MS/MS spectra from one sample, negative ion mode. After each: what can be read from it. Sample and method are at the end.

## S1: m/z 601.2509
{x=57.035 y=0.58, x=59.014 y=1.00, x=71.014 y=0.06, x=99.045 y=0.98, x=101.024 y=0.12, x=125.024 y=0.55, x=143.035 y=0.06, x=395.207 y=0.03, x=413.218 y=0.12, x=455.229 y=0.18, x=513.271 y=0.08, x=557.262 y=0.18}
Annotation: C28H41O14-; most likely C28H42O14 as [M-H]-. No structure assigned. Collision energy 27.5.
Peak assignments: m/z 57.035 C3H5O- | m/z 59.014 C2H3O2- | m/z 71.014 C3H3O2- | m/z 99.045 C5H7O2- | m/z 101.024 C4H5O3- | m/z 125.024 C6H5O3- | m/z 143.035 C6H7O4- | m/z 413.218 C21H33O8- | m/z 455.229 C23H35O9- | m/z 513.271 C26H41O10- (loss of C2O4) | m/z 557.262 C27H41O12- (loss of CO2)

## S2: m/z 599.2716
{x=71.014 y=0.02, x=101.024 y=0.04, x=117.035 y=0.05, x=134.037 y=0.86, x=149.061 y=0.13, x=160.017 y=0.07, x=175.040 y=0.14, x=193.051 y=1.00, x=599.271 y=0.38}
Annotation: C29H43O13-; most likely C29H44O13 as [M-H]-. No structure assigned. Collision energy 27.5.
Peak assignments: m/z 101.024 C4H5O3- | m/z 117.035 C8H5O- | m/z 134.037 C8H6O2-• | m/z 149.061 C9H9O2- | m/z 175.040 C10H7O3- | m/z 193.051 C10H9O4- | m/z 599.271 precursor

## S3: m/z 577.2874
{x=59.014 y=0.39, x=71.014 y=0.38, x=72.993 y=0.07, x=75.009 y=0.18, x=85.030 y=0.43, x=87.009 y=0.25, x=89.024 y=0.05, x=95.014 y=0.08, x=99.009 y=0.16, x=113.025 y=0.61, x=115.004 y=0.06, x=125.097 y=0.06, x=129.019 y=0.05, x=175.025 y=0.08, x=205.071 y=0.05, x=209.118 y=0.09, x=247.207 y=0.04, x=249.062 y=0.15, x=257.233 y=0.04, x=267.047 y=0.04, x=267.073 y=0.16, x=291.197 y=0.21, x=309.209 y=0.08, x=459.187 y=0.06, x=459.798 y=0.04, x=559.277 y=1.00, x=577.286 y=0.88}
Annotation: C27H45O13-; most likely C27H46O13 as [M-H]-. No structure assigned. Collision energy 27.5.
Chance of each structure for C27H46O13 [M-H]-: CCCCCC(O)C=CC1C(O)CC(O)C1CCCCC(=O)OC(CO)COC1OC(C(=O)O)C(O)C(O)C1O (in silico) (0.06) | CCCCCC(O)C=CC1C(O)CC(O)C1CCCCC(=O)OCC(CO)OC1OC(C(=O)O)C(O)C(O)C1O (in silico) (0.04) | CCCCCC(O)C=CC1C(O)CC(O)C1CCCCC(=O)OCC(O)COC1OC(C(=O)O)C(O)C(O)C1O (in silico) (0.04) | something else (0.86)
Peak assignments: m/z 59.014 C2H3O2- | m/z 71.014 C3H3O2- | m/z 72.993 C2HO3- | m/z 75.009 C2H3O3- | m/z 85.030 C4H5O2- | m/z 87.009 C3H3O3- | m/z 89.024 C3H5O3- | m/z 95.014 C5H3O2- | m/z 99.009 C4H3O3- | m/z 113.025 C5H5O3- | m/z 115.004 C4H3O4- | m/z 125.097 C8H13O- | m/z 129.019 C5H5O4- | m/z 175.025 C6H7O6- | m/z 209.118 C12H17O3- | m/z 247.207 C17H27O- | m/z 249.062 C9H13O8- | m/z 267.073 C9H15O9- | m/z 291.197 C18H27O3- | m/z 459.187 C21H31O11- | m/z 559.277 C27H43O12- (loss of H2O) | m/z 577.286 precursor

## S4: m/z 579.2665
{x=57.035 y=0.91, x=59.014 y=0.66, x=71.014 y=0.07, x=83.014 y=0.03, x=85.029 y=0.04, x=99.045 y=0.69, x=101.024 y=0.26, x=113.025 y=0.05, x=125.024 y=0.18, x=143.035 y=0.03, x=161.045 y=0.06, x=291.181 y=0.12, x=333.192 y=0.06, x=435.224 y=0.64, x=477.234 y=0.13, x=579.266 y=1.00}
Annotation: C26H43O14-; most likely C26H44O14 as [M-H]-. No structure assigned. Collision energy 27.5.
Peak assignments: m/z 57.035 C3H5O- | m/z 59.014 C2H3O2- | m/z 71.014 C3H3O2- | m/z 85.029 C4H5O2- | m/z 99.045 C5H7O2- | m/z 101.024 C4H5O3- | m/z 113.025 C5H5O3- | m/z 125.024 C6H5O3- | m/z 161.045 C6H9O5- | m/z 291.181 C14H27O6- | m/z 333.192 C16H29O7- | m/z 435.224 C20H35O10- | m/z 477.234 C22H37O11- | m/z 579.266 precursor

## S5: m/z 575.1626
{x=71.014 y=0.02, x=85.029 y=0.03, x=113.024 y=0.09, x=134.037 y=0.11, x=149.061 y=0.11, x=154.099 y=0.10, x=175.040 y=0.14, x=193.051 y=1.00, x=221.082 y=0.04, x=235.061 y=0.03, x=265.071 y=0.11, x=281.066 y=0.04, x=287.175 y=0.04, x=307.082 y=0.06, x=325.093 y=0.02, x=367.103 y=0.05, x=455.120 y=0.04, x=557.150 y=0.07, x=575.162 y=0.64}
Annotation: C24H31O16-; most likely C24H32O16 as [M-H]-. No structure assigned. Collision energy 27.5.
Peak assignments: m/z 113.024 C5H5O3- | m/z 134.037 C8H6O2-• | m/z 149.061 C9H9O2- | m/z 175.040 C10H7O3- | m/z 193.051 C10H9O4- | m/z 221.082 C12H13O4- | m/z 265.071 C13H13O6- | m/z 281.066 C13H13O7- | m/z 307.082 C15H15O7- | m/z 575.162 precursor

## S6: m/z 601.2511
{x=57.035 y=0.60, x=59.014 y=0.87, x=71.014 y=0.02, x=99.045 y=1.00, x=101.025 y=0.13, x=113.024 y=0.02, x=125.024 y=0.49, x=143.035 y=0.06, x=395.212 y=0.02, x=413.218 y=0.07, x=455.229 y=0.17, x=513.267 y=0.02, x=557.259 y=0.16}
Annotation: C28H41O14-; most likely C28H42O14 as [M-H]-. No structure assigned. Collision energy 27.5.
Peak assignments: m/z 57.035 C3H5O- | m/z 59.014 C2H3O2- | m/z 99.045 C5H7O2- | m/z 101.025 C4H5O3- | m/z 125.024 C6H5O3- | m/z 143.035 C6H7O4- | m/z 413.218 C21H33O8- | m/z 455.229 C23H35O9-

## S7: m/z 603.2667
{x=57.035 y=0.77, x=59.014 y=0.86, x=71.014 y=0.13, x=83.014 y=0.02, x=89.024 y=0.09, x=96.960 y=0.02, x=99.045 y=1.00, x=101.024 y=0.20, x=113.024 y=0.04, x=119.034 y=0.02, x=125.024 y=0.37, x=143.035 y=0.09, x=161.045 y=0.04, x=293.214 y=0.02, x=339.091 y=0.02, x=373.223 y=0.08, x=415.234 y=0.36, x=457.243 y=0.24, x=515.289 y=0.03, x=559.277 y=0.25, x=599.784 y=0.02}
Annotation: C28H43O14-; most likely C28H44O14 as [M-H]-. No structure assigned. Collision energy 27.5.
Peak assignments: m/z 57.035 C3H5O- | m/z 59.014 C2H3O2- | m/z 71.014 C3H3O2- | m/z 89.024 C3H5O3- | m/z 99.045 C5H7O2- | m/z 101.024 C4H5O3- | m/z 113.024 C5H5O3- | m/z 125.024 C6H5O3- | m/z 143.035 C6H7O4- | m/z 373.223 C19H33O7- | m/z 415.234 C21H35O8- | m/z 457.243 C23H37O9- | m/z 559.277 C27H43O12- (loss of CO2)

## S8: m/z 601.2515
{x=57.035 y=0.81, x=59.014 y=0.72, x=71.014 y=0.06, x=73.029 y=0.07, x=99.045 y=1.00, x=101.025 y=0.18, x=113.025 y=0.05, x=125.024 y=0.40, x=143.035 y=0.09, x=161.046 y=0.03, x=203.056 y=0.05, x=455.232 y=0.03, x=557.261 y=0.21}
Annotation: C28H41O14-; most likely C28H42O14 as [M-H]-. No structure assigned. Collision energy 27.5.
Peak assignments: m/z 57.035 C3H5O- | m/z 59.014 C2H3O2- | m/z 71.014 C3H3O2- | m/z 73.029 C3H5O2- | m/z 99.045 C5H7O2- | m/z 101.025 C4H5O3- | m/z 113.025 C5H5O3- | m/z 125.024 C6H5O3- | m/z 143.035 C6H7O4- | m/z 203.056 C8H11O6- | m/z 557.261 C27H41O12- (loss of CO2)

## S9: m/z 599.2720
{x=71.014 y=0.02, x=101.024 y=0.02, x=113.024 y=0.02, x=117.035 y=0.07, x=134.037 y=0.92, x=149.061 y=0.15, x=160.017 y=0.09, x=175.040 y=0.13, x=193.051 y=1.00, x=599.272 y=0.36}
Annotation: C29H43O13-; most likely C29H44O13 as [M-H]-. No structure assigned. Collision energy 27.5.
Peak assignments: m/z 117.035 C8H5O- | m/z 134.037 C8H6O2-• | m/z 149.061 C9H9O2- | m/z 175.040 C10H7O3- | m/z 193.051 C10H9O4- | m/z 599.272 precursor

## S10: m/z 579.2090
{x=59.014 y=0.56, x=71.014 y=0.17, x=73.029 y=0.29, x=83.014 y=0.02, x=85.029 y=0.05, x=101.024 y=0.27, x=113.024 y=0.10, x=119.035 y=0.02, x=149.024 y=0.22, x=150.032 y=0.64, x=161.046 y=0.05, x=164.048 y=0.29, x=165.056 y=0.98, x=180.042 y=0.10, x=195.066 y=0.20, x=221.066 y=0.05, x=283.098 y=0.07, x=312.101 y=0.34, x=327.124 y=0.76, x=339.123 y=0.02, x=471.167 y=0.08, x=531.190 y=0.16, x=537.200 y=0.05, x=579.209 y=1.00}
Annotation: C28H35O13-; most likely C28H36O13 as [M-H]-. No structure assigned. Collision energy 27.5.
Peak assignments: m/z 59.014 C2H3O2- | m/z 71.014 C3H3O2- | m/z 73.029 C3H5O2- | m/z 85.029 C4H5O2- | m/z 101.024 C4H5O3- | m/z 113.024 C5H5O3- | m/z 149.024 C8H5O3- | m/z 150.032 C8H6O3-• | m/z 161.046 C6H9O5- | m/z 164.048 C9H8O3-• | m/z 165.056 C9H9O3- | m/z 180.042 C9H8O4-• | m/z 195.066 C10H11O4- | m/z 221.066 C8H13O7- | m/z 283.098 C17H15O4- | m/z 312.101 C18H16O5-• | m/z 327.124 C19H19O5- | m/z 471.167 C25H27O9- | m/z 537.200 C26H33O12- (loss of C2H2O) | m/z 579.209 precursor

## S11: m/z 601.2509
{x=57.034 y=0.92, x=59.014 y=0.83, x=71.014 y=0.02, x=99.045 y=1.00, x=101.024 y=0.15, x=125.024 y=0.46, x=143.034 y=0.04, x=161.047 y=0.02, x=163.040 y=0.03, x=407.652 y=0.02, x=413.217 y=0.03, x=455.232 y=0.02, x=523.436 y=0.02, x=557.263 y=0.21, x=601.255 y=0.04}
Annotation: C28H41O14-; most likely C28H42O14 as [M-H]-. No structure assigned. Collision energy 27.5.
Peak assignments: m/z 57.034 C3H5O- | m/z 59.014 C2H3O2- | m/z 99.045 C5H7O2- | m/z 101.024 C4H5O3- | m/z 125.024 C6H5O3- | m/z 557.263 C27H41O12- (loss of CO2) | m/z 601.255 precursor

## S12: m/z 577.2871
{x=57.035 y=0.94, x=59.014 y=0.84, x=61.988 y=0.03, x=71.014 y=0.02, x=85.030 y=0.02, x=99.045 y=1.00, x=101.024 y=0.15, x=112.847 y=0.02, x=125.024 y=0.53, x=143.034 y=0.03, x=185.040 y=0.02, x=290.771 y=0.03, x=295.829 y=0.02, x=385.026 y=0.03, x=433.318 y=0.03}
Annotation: The ion is C27H45O13-. Collision energy 27.5.
Peak assignments: m/z 57.035 C3H5O- | m/z 59.014 C2H3O2- | m/z 99.045 C5H7O2- | m/z 101.024 C4H5O3- | m/z 125.024 C6H5O3-

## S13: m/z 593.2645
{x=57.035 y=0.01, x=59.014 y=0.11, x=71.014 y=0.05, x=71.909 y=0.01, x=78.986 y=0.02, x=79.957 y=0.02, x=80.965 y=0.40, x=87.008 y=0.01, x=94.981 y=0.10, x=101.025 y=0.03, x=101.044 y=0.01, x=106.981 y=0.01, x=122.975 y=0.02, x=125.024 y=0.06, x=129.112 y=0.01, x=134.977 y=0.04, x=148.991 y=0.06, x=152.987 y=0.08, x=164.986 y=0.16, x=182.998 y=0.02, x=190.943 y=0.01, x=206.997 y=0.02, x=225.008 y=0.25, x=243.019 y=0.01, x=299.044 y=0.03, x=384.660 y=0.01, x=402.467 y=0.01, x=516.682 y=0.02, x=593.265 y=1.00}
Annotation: C27H45O12S-; most likely C27H46O12S as [M-H]-. No structure assigned. Collision energy 27.5.
Peak assignments: m/z 59.014 C2H3O2- | m/z 71.014 C3H3O2- | m/z 78.986 CH3O2S- | m/z 80.965 HO3S- | m/z 94.981 CH3O3S- | m/z 101.025 C4H5O3- | m/z 122.975 C2H3O4S- | m/z 125.024 C6H5O3- | m/z 134.977 C3H3O4S- | m/z 148.991 C4H5O4S- | m/z 152.987 C3H5O5S- | m/z 164.986 C4H5O5S- | m/z 182.998 C4H7O6S- | m/z 206.997 C6H7O6S- | m/z 225.008 C6H9O7S- | m/z 299.044 C9H15O9S- | m/z 593.265 precursor

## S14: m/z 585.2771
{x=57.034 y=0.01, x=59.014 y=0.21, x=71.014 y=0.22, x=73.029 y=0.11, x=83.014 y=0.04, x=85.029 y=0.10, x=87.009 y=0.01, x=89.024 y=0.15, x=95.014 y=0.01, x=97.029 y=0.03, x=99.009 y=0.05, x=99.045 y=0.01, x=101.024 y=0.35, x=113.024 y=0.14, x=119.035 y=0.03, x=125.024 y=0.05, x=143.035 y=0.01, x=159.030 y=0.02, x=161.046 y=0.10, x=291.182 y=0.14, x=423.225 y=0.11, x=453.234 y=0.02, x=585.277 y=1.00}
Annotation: The ion is C25H45O15-. Likely class: Fatty Acyls. Collision energy 27.5.
Peak assignments: m/z 59.014 C2H3O2- | m/z 71.014 C3H3O2- | m/z 73.029 C3H5O2- | m/z 83.014 C4H3O2- | m/z 85.029 C4H5O2- | m/z 89.024 C3H5O3- | m/z 97.029 C5H5O2- | m/z 99.009 C4H3O3- | m/z 101.024 C4H5O3- | m/z 113.024 C5H5O3- | m/z 119.035 C4H7O4- | m/z 125.024 C6H5O3- | m/z 159.030 C6H7O5- | m/z 161.046 C6H9O5- | m/z 291.182 C14H27O6- | m/z 423.225 C19H35O10- | m/z 453.234 C20H37O11- | m/z 585.277 precursor

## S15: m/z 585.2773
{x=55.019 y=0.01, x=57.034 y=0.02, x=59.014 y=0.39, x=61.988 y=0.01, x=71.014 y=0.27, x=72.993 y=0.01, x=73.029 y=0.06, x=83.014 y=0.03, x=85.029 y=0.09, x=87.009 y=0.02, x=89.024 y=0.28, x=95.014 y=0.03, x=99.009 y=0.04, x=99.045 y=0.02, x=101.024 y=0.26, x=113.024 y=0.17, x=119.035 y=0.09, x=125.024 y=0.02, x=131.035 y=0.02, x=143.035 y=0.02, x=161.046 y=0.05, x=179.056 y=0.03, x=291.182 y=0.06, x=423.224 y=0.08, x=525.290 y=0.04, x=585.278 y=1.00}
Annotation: C25H45O15-; most likely C25H46O15 as [M-H]-. No structure assigned. Likely class: Fatty Acyls. Collision energy 27.5.
Peak assignments: m/z 57.034 C3H5O- | m/z 59.014 C2H3O2- | m/z 71.014 C3H3O2- | m/z 73.029 C3H5O2- | m/z 83.014 C4H3O2- | m/z 85.029 C4H5O2- | m/z 87.009 C3H3O3- | m/z 89.024 C3H5O3- | m/z 95.014 C5H3O2- | m/z 99.009 C4H3O3- | m/z 99.045 C5H7O2- | m/z 101.024 C4H5O3- | m/z 113.024 C5H5O3- | m/z 119.035 C4H7O4- | m/z 125.024 C6H5O3- | m/z 131.035 C5H7O4- | m/z 143.035 C6H7O4- | m/z 161.046 C6H9O5- | m/z 179.056 C6H11O6- | m/z 291.182 C14H27O6- | m/z 423.224 C19H35O10- | m/z 585.278 precursor

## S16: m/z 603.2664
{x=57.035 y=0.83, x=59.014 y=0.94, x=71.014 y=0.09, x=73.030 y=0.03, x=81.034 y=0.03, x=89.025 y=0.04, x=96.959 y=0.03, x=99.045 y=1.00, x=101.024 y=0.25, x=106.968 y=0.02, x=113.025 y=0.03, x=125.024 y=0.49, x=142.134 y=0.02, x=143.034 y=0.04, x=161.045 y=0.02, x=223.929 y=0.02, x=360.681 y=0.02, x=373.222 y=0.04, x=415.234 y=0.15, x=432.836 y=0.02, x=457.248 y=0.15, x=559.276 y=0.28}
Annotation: The ion is C28H43O14-. Collision energy 27.5.
Peak assignments: m/z 57.035 C3H5O- | m/z 59.014 C2H3O2- | m/z 71.014 C3H3O2- | m/z 89.025 C3H5O3- | m/z 99.045 C5H7O2- | m/z 101.024 C4H5O3- | m/z 125.024 C6H5O3- | m/z 415.234 C21H35O8- | m/z 559.276 C27H43O12- (loss of CO2)

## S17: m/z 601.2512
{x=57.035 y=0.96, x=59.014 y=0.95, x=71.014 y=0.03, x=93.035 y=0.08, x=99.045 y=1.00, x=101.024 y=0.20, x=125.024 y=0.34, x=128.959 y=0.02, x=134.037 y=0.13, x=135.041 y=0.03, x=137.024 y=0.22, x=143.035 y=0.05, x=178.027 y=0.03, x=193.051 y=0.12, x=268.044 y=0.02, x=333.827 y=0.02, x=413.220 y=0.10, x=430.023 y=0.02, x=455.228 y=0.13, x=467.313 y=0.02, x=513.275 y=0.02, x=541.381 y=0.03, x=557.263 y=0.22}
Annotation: C28H41O14-; most likely C28H42O14 as [M-H]-. No structure assigned. Collision energy 27.5.
Peak assignments: m/z 57.035 C3H5O- | m/z 59.014 C2H3O2- | m/z 93.035 C6H5O- | m/z 99.045 C5H7O2- | m/z 101.024 C4H5O3- | m/z 125.024 C6H5O3- | m/z 134.037 C8H6O2-• | m/z 137.024 C7H5O3- | m/z 143.035 C6H7O4- | m/z 193.051 C10H9O4- | m/z 413.220 C21H33O8- | m/z 455.228 C23H35O9- | m/z 557.263 C27H41O12- (loss of CO2)

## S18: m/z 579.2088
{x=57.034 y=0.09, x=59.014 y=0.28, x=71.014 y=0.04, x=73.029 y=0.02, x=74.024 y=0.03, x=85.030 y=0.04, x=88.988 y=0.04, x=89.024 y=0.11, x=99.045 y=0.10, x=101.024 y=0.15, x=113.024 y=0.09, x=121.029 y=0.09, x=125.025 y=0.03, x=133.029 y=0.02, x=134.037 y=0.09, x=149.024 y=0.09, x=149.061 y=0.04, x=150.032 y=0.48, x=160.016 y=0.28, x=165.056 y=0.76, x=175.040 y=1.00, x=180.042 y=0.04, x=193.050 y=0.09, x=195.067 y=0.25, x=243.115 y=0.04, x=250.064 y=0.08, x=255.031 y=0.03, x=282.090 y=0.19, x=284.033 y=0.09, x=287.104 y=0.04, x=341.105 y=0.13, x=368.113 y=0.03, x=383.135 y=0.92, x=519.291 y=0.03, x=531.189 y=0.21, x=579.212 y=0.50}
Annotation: The ion is C28H35O13-. Collision energy 27.5.
Peak assignments: m/z 57.034 C3H5O- | m/z 59.014 C2H3O2- | m/z 71.014 C3H3O2- | m/z 85.030 C4H5O2- | m/z 88.988 C2HO4- | m/z 89.024 C3H5O3- | m/z 99.045 C5H7O2- | m/z 101.024 C4H5O3- | m/z 113.024 C5H5O3- | m/z 121.029 C7H5O2- | m/z 149.024 C8H5O3- | m/z 149.061 C9H9O2- | m/z 150.032 C8H6O3-• | m/z 165.056 C9H9O3- | m/z 175.040 C10H7O3- | m/z 193.050 C10H9O4- | m/z 195.067 C10H11O4- | m/z 282.090 C17H14O4-• | m/z 383.135 C18H23O9- | m/z 531.189 C27H31O11- (loss of CH4O2) | m/z 579.212 precursor

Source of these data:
Source given for the study: Astragalus membranaceus
Mass spectrometer: Q Exactive
Study: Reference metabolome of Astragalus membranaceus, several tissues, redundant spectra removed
